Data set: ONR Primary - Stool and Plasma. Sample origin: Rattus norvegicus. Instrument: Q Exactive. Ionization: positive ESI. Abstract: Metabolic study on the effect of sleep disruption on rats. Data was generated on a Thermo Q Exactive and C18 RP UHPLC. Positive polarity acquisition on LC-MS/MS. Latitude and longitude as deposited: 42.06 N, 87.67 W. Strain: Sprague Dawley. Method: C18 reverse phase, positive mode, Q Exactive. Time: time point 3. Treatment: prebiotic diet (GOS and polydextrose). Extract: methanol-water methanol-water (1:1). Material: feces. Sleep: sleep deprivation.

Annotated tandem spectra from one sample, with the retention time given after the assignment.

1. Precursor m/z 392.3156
392.315	11	C24H42NO3+ precursor
374.306	7	C24H40NO2+ loss of H2O
225.220	5
197.132	4
168.102	67	C9H14NO2+
150.091	5	C9H12NO+
133.065	18	C9H9O+
119.938	4
118.068	4
108.916	3
108.053	4
107.049	100	C7H7O+
54.078	3
ID: Ion C24H42NO3+, likely [M+H]+ of C24H41NO3; structure open. Class: Benzene and substituted derivatives. Confidence 0.98. Elutes at 6.95 min.
Structure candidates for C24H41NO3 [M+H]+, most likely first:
CCCCCCCCCCCCCCC(=O)NC(CO)Cc1ccc(O)cc1 (in silico) 0.16
other 0.84

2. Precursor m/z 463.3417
446.339	14	C28H46O4+•
445.332	100	C28H45O4+ loss of H2O
251.129	4	C14H19O4+
237.112	12	C13H17O4+
223.097	13	C12H15O4+
209.081	9	C11H13O4+
195.138	11	C12H19O2+
195.066	8	C10H11O4+
189.164	6	C14H21+
177.128	8	C12H17O+
149.132	8	C11H17+
107.086	6	C8H11+
83.086	4
69.071	9	C5H9+
ID: Best ion formula, uncertain: C28H47O5+. Confidence 0.66. Elutes at 5.84 min.

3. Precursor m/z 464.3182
464.320	7	C27H46NO3S+ precursor
446.308	10
445.293	4
428.298	7	C27H42NOS+ loss of 2 H2O
416.314	9
337.254	6	C24H33O+
119.086	4	C9H11+
109.102	5	C8H13+
107.086	5	C8H11+
105.071	6	C8H9+
95.086	5	C7H11+
92.053	30	C3H10NS+
81.070	7	C6H9+
75.027	100	C3H7S+
ID: Composition C27H46NO3S+; not identified further. Class: Steroids and steroid derivatives. Confidence 0.96. Elutes at 4.70 min.

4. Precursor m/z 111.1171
98.008	5
97.010	16
89.002	6
88.953	3
88.005	15
87.005	5
70.943	9
70.074	4
69.071	100	C5H9+ loss of C3H6
67.055	3
55.055	34	C4H7+ loss of C4H8
ID: Composition C8H15+; not identified further. Confidence 0.99. Elutes at 7.13 min.

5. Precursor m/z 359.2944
359.295	77	C24H39O2+ precursor
341.284	100	C24H37O+ loss of H2O
323.274	34	C24H35+ loss of 2 H2O
241.195	27	C18H25+
227.179	26	C17H23+
213.164	25	C16H21+
161.133	24	C12H17+
147.117	35	C11H15+
145.102	27	C11H13+
109.101	32	C8H13+
107.086	25	C8H11+
95.086	45	C7H11+
85.065	70	C5H9O+
81.071	27	C6H9+
ID: Composition C24H39O2+; not identified further. Class: Steroids and steroid derivatives. Confidence 1.00. Elutes at 5.55 min.
Structure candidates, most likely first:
CC(CCCO)C1CCC2=C3CCC4CC(O)CCC4(C)C3CC(O)C21C as [M+H-H2O]+ 0.17
5beta-Cholane-3alpha,7alpha,12alpha,24-tetrol, CC(CCCO)C1CCC2C3C(O)CC4CC(O)CCC4(C)C3CC(O)C12C as [M+H-2H2O]+ 0.07
other 0.76

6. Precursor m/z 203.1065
203.107	49	C13H15O2+ precursor
158.105	7
157.101	100	C12H13+ loss of CH2O2
147.117	5	C11H15+ loss of C2O2
142.078	5
129.070	6	C10H9+ loss of C3H6O2
121.101	3
107.086	4
95.086	5	C7H11+
ID: Composition C13H15O2+; not identified further. Confidence 0.99. Elutes at 5.20 min.

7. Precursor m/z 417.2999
417.300	7	C26H41O4+ precursor
399.288	13
205.123	15	C13H17O2+
203.107	9	C13H15O2+
191.106	12	C12H15O2+
177.091	14	C11H13O2+
165.091	100	C10H13O2+
149.133	5	C11H17+
149.096	11	C10H13O+
121.102	5	C9H13+
109.102	6	C8H13+
95.086	8	C7H11+
81.071	10	C6H9+
69.071	6	C5H9+
ID: Composition C26H41O4+; not identified further. Class: Prenol lipids. Confidence 1.00. Elutes at 6.98 min.

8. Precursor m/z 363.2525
346.245	12
345.242	100	C22H33O3+ loss of H2O
327.232	48	C22H31O2+ loss of 2 H2O
281.226	13	C21H29+ loss of CH6O4
271.206	18	C19H27O+ loss of C3H8O3
253.195	41	C19H25+
173.133	11	C13H17+
161.132	13	C12H17+
159.117	43	C12H15+
147.117	12	C11H15+
145.101	12	C11H13+
133.101	17	C10H13+
121.101	15	C9H13+
105.071	12	C8H9+
ID: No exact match. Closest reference: Varanic acid, CC(CCC(O)C(C)C(=O)O)C1CCC2C3C(O)CC4CC(O)CCC4(C)C3CC(O)C12C ([M+H-2H2O]+ 431.3156), shifted by -68.0626 (-C5H8). That gives C22H35O4+. The link is tentative. Elutes at 4.57 min.

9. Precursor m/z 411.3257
411.324	15	C28H43O2+ precursor
365.201	11
273.087	7
271.208	8
255.210	8
149.096	100	C10H13O+
145.100	8
121.101	8	C9H13+
109.101	10	C8H13+
105.070	9	C8H9+
95.086	9	C7H11+
81.071	8	C6H9+
69.071	11	C5H9+
67.055	7	C5H7+
ID: Composition C28H43O2+; not identified further. Confidence 0.98. Elutes at 6.89 min.
Structure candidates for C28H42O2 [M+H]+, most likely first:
CC(C)=CCCC(C)=CCCC(C)=CCC1(C)CCc2c(C)c(O)c(C)c(C)c2O1 0.17
beta-Tocotrienol, CC(C)=CCCC(C)=CCCC(C)=CCCC1(C)CCc2c(C)c(O)cc(C)c2O1 0.12
gamma-Tocotrienol, CC(C)=CCCC(C)=CCCC(C)=CCCC1(C)CCc2cc(O)c(C)c(C)c2O1 0.08
CC(C)=CCCC(C)=CCCC(C)=CCCC1CCc2c(C)c(O)c(C)c(C)c2O1 0.06
other 0.57

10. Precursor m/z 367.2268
349.217	9	C24H29O2+ loss of H2O
253.162	9
225.127	21	C16H17O+
217.160	8	C15H21O+
213.129	9	C15H17O+
199.112	20	C14H15O+
173.096	100	C12H13O+
171.080	13	C12H11O+
147.118	8	C11H15+
121.102	9	C9H13+
95.086	14	C7H11+
86.910	7
85.066	9	C5H9O+
81.071	10	C6H9+
ID: Composition C24H31O3+; not identified further. Class: Steroids and steroid derivatives. Confidence 1.00. Elutes at 5.89 min.

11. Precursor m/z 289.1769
285.914	5
166.098	100	C8H12N3O+
165.114	8	C8H13N4+
124.087	92	C6H10N3+
ID: Ion C14H21N6O+, likely [M+H]+ of C14H20N6O; structure open. Confidence 0.95. Elutes at 11.83 min.

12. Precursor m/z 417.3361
417.339	68	C27H45O3+ precursor
399.326	100	C27H43O2+ loss of H2O
381.315	32
201.128	24	C14H17O+
189.128	21	C13H17O+
175.112	37	C12H15O+
161.133	24	C12H17+
149.096	32	C10H13O+
145.061	30
109.101	26	C8H13+
107.086	21	C8H11+
95.086	38	C7H11+
81.070	26	C6H9+
69.071	27	C5H9+
ID: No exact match. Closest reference: cholestan-6-oxo-3,5-diol (LMST01010126), CC(C)CCCC(C)C1CCC2C3CC(=O)C4(O)CC(O)CCC4(C)C3CCC12C ([M+H-H2O]+ 401.3414), shifted by +15.9949 (+O). That gives C27H45O3+. Treat the relationship as a lead only. Elutes at 6.05 min.

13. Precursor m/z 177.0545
159.117	3
150.027	5
149.023	100	C8H5O3+ loss of C2H4
145.029	6	C9H5O2+ loss of CH4O
121.101	6
121.029	3
119.050	12	C8H7O+ loss of C2H2O2
107.086	5
93.071	5	C7H9+ loss of C3O3
91.055	3
ID: Composition C10H9O3+; not identified further. Confidence 0.96. Elutes at 4.95 min.

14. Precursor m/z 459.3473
441.334	5
205.123	13	C13H17O2+
203.106	5	C13H15O2+
199.112	5	C14H15O+
191.106	7	C12H15O2+
177.091	12	C11H13O2+
165.091	100	C10H13O2+
163.112	7	C11H15O+
149.096	10	C10H13O+
109.102	8	C8H13+
95.086	9	C7H11+
83.086	6	C6H11+
81.070	9	C6H9+
69.071	6	C5H9+
ID: Composition C29H47O4+; not identified further. Class: Prenol lipids. Confidence 1.00. Elutes at 7.81 min.

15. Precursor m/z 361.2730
343.263	17	C23H35O2+ loss of H2O
225.742	6
189.128	20	C13H17O+
175.112	27	C12H15O+
161.096	8	C11H13O+
135.081	100	C9H11O+
109.102	6	C8H13+
ID: Composition C23H37O3+; not identified further. Confidence 0.99. Elutes at 6.03 min.

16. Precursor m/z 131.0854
131.086	100	C10H11+ precursor
129.070	14
125.962	3
122.020	4
116.062	5	C9H8+•
115.055	6	C9H7+ loss of CH4
113.964	4
107.951	2
99.004	2
91.055	26	C7H7+ loss of C3H4
87.005	4
85.066	2
72.938	2
71.930	2
ID: Composition C10H11+; not identified further. Confidence 0.94. Elutes at 5.44 min.

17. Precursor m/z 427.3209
427.321	24	C28H43O3+ precursor
173.096	13	C12H13O+
159.118	14	C12H15+
155.143	22	C10H19O+
149.096	100	C10H13O+
147.117	16	C11H15+
133.101	9	C10H13+
123.117	9	C9H15+
121.102	14	C9H13+
119.086	10	C9H11+
109.102	21	C8H13+
107.086	15	C8H11+
95.086	16	C7H11+
81.071	20	C6H9+
ID: Composition C28H43O3+; not identified further. Confidence 1.00. Elutes at 5.66 min.

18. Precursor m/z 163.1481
163.148	100	C12H19+ precursor
135.117	16	C10H15+ loss of C2H4
131.975	33
121.101	34	C9H13+ loss of C3H6
113.964	44
107.086	72	C8H11+ loss of C4H8
105.034	20
95.086	35	C7H11+ loss of C5H8
93.070	28	C7H9+ loss of C5H10
83.086	14	C6H11+ loss of C6H8
81.071	53	C6H9+ loss of C6H10
79.055	15	C6H7+ loss of C6H12
72.938	15
69.071	14	C5H9+ loss of C7H10
ID: Composition C12H19+; not identified further. Confidence 0.99. Elutes at 6.60 min.

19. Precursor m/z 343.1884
343.189	100	C19H28NaO4+ precursor
271.206	15
215.180	8	C16H23+
161.132	15	C12H17+
149.133	12	C11H17+
147.117	12	C11H15+
135.117	14	C10H15+
121.102	10	C9H13+
109.102	9	C8H13+
107.086	10	C8H11+
95.086	12	C7H11+
93.071	9	C7H9+
85.065	21	C5H9O+
81.071	14	C6H9+
ID: Composition C19H28NaO4+; not identified further. This ion alone may not settle the call. Confidence 0.91. Elutes at 5.32 min.

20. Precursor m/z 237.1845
237.185	54	C15H25O2+ precursor
224.125	11
219.174	10	C15H23O+ loss of H2O
177.164	20	C13H21+ loss of C2H4O2
137.133	14	C10H17+
135.117	10	C10H15+
123.117	26	C9H15+
121.101	43	C9H13+
109.102	73	C8H13+
107.086	16	C8H11+
95.086	100	C7H11+
83.086	13	C6H11+
81.071	24	C6H9+
69.071	11	C5H9+
ID: Ion C15H25O2+, likely [M+H]+ of C15H24O2; structure open. Confidence 0.70. Elutes at 4.71 min.
Structure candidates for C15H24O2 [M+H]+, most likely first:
farnesoic acid, CC(C)=CCCC(C)=CCCC(C)=CC(=O)O 0.09
Sanghuanglin, C=C1CCCC(C)(C)C1CCC(C)=CC(=O)O 0.05
other 0.86
